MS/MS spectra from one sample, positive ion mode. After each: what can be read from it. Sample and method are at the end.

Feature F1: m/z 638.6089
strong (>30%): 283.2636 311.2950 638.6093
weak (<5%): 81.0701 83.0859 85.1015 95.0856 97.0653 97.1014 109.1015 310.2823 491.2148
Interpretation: Ion formula C40H80NO4+; adduct and structure open. (p = 0.95). Elutes at 10.5 min.
Assigned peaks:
  283.2636: C18H35O2+
  311.2950: C20H39O2+
  638.6093: C40H80NO4+ precursor

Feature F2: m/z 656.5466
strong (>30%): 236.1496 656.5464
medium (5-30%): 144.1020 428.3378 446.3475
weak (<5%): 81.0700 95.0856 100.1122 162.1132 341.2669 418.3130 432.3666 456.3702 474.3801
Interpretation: Level 3: DGTS 28:0 | C38H73NO7 | [M+H]+. Only the total of carbons and double bonds is known. Elutes at 10.5 min.
Assigned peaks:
  81.0700: C6H9+
  95.0856: C7H11+
  100.1122: C6H14N+
  144.1020: C7H14NO2+
  162.1132: C7H16NO3+
  236.1496: C10H22NO5+
  428.3378: C24H46NO5+
  446.3475: C24H48NO6+
  456.3702: C26H50NO5+
  474.3801: C26H52NO6+ loss of C12H22O
  656.5464: C38H74NO7+ precursor

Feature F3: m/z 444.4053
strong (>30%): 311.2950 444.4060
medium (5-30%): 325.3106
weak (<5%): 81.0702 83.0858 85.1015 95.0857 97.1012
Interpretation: Ion formula probably C26H54NO4+. (p = 0.68). Elutes at 10.6 min.
Assigned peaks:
  311.2950: C20H39O2+ loss of C6H15NO2
  325.3106: C21H41O2+ loss of C5H13NO2
  444.4060: C26H54NO4+ precursor

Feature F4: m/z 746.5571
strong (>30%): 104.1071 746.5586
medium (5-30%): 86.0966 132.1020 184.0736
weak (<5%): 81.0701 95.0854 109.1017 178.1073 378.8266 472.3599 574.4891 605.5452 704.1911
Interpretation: C44H76NO8+; most likely C44H75NO8 as [M+H]+. No structure assigned. Likely class: Glycerolipids. (p = 0.91). Elutes at 10.6 min.
Assigned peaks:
  86.0966: C5H12N+
  104.1071: C5H14NO+
  132.1020: C6H14NO2+
  184.0736: C9H12O4+•
  746.5586: C44H76NO8+ precursor

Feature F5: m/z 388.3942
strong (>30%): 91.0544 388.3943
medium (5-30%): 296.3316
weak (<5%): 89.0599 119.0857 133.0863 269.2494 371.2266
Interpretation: N-Benzyldimethylstearyl ammonium, CCCCCCCCCCCCCCCCCC[N+](C)(C)Cc1ccccc1 or a close isomer (C27H50N, [M]+). Likely class: Benzene and substituted derivatives. (p = 0.99). Elutes at 10.6 min.
Assigned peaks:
  91.0544: C7H7+
  119.0857: C9H11+
  296.3316: C20H42N+ loss of C7H8
  388.3943: C27H50N+ precursor
Chance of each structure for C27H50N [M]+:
  N-Benzyldimethylstearyl ammonium, CCCCCCCCCCCCCCCCCC[N+](C)(C)Cc1ccccc1 0.99
  something else 0.01

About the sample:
Mass spectrometer: Q Exactive
Run type: pooled QC
Title: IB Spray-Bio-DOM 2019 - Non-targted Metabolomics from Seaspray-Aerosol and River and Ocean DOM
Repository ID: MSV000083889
